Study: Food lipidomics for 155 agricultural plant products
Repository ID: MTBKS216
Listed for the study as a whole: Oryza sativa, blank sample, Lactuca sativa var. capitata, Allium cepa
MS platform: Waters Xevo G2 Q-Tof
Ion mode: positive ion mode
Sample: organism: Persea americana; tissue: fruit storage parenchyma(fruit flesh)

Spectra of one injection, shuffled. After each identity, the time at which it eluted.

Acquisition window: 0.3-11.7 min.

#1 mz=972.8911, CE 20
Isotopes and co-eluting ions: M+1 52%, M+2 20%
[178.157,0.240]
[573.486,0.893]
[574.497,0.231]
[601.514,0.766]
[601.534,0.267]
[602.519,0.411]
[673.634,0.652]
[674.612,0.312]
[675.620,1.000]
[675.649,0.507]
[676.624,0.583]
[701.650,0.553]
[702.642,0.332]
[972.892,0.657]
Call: Composition C62H118NO6+; not identified further. Likely class: Glycerolipids. tR 10.5 min.
Fragment ions: 972.892 = C62H118NO6+ precursor; 702.642 = C45H84NO4+; 676.624 = C43H82NO4+; 675.620 = C43H81NO4+•; 674.612 = C43H80NO4+; 673.634 = C41H85O6+; 574.497 = C37H66O4+•; 573.486 = C37H65O4+

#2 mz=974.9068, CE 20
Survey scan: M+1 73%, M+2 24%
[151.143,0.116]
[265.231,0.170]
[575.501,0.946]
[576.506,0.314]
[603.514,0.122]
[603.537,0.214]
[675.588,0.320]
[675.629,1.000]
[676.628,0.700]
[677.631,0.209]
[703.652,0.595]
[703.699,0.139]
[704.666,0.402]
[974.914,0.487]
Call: Composition C62H120NO6+; not identified further. Likely class: Glycerolipids. tR 10.9 min.
Fragment ions: 974.914 = C62H120NO6+ precursor; 703.699 = C47H91O3+; 676.628 = C43H82NO4+; 675.629 = C44H83O4+; 675.588 = C43H79O5+; 603.537 = C39H71O4+; 575.501 = C37H67O4+

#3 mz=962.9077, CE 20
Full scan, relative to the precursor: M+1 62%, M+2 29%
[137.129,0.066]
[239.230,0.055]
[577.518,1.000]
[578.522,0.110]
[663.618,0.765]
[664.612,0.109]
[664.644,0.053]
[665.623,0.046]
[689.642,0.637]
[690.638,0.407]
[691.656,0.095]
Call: Composition C61H120NO6+; not identified further. Likely class: Glycerolipids. tR 11.0 min.
Fragment ions: 691.656 = C45H87O4+; 690.638 = C44H84NO4+; 689.642 = C45H85O4+; 577.518 = C37H69O4+

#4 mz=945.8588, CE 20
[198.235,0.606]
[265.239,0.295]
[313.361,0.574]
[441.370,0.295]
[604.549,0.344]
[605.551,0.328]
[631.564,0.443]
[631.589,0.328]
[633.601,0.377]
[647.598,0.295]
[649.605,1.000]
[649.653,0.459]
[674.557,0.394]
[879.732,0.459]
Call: Composition C59H113N2O6+; not identified further. Another ion of the same compound would help confirm this. tR 9.7 min.
Fragment ions: 674.557 = C41H74N2O5+•; 647.598 = C42H79O4+; 631.589 = C38H79O6+; 605.551 = C39H73O4+; 604.549 = C35H74NO6+

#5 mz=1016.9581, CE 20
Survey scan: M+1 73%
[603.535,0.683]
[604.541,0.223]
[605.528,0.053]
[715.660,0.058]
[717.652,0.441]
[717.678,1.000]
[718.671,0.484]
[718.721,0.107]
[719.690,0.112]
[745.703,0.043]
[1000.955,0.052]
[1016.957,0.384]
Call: Composition C65H126NO6+; not identified further. Likely class: Glycerolipids. tR 11.7 min.
Fragment ions: 1016.957 = C65H126NO6+ precursor; 745.703 = C49H93O4+; 719.690 = C47H91O4+; 718.671 = C46H88NO4+; 717.678 = C47H89O4+; 715.660 = C47H87O4+; 604.541 = C39H72O4+•; 603.535 = C39H71O4+

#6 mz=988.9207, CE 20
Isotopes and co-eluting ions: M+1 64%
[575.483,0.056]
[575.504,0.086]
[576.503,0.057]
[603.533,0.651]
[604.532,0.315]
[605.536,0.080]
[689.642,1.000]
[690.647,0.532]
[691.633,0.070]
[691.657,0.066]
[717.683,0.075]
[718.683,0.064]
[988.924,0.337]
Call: Composition C63H122NO6+; not identified further. Likely class: Glycerolipids. tR 11.1 min.
Fragment ions: 988.924 = C63H122NO6+ precursor; 691.657 = C45H87O4+; 689.642 = C45H85O4+; 604.532 = C38H70NO4+; 603.533 = C39H71O4+; 575.504 = C37H67O4+

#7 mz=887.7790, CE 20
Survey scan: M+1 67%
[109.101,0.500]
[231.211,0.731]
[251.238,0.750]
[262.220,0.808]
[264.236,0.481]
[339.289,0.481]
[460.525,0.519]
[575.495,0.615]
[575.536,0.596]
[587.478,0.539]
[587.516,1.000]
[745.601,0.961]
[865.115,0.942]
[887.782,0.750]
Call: Composition C55H103N2O6+; not identified further. Another ion of the same compound would help confirm this. tR 8.2 min.
Fragment ions: 887.782 = C55H103N2O6+ precursor; 587.516 = C37H67N2O3+; 587.478 = C36H63N2O4+; 339.289 = C21H39O3+; 251.238 = C17H31O+; 231.211 = C17H27+; 109.101 = C8H13+

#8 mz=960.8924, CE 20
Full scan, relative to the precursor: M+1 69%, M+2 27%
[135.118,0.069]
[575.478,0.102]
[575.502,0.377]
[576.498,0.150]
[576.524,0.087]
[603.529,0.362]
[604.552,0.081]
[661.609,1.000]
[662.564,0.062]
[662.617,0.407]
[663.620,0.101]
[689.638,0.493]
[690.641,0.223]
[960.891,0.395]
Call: Composition C61H118NO6+; not identified further. Likely class: Glycerolipids. tR 10.6 min.
Fragment ions: 960.891 = C61H118NO6+ precursor; 661.609 = C43H81O4+; 604.552 = C35H74NO6+; 576.498 = C36H66NO4+; 575.502 = C37H67O4+

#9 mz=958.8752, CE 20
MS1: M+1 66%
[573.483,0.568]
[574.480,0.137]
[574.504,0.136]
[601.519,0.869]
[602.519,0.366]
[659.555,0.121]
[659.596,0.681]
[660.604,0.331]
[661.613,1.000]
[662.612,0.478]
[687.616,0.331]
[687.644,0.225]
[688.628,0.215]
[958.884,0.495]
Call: Composition C61H116NO6+; not identified further. Likely class: Glycerolipids. tR 10.2 min.
Fragment ions: 958.884 = C61H116NO6+ precursor; 688.628 = C44H82NO4+; 687.616 = C44H81NO4+•; 662.612 = C42H80NO4+; 661.613 = C43H81O4+; 660.604 = C43H80O4+•; 659.596 = C43H79O4+; 601.519 = C39H69O4+; 574.504 = C33H68NO6+; 574.480 = C36H64NO4+

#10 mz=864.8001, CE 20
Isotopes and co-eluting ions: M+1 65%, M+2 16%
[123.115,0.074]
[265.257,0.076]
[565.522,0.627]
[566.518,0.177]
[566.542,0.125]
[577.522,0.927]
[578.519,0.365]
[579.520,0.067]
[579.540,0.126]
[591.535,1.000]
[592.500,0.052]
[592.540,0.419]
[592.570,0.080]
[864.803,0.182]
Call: [M+NH4]+ of TG 51:1, C54H102O6 (rule-based lipid annotation). tR 9.3 min.
Fragment ions: 864.803 = C54H106NO6+ precursor; 592.570 = C38H74NO3+; 591.535 = C38H71O4+; 577.522 = C37H69O4+; 566.518 = C35H68NO4+; 565.522 = C36H69O4+

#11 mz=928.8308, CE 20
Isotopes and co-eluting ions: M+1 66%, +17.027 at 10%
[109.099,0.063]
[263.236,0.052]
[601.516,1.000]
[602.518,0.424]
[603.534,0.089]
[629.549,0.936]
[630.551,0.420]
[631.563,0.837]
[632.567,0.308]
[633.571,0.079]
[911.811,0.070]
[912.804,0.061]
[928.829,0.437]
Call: Composition C59H110NO6+; not identified further. Likely class: Glycerolipids. tR 9.2 min.
Fragment ions: 928.829 = C59H110NO6+ precursor; 912.804 = C58H106NO6+ loss of CH4; 911.811 = C59H107O6+ loss of NH3; 631.563 = C41H75O4+; 629.549 = C41H73O4+; 603.534 = C39H71O4+; 601.516 = C39H69O4+; 263.236 = C18H31O+
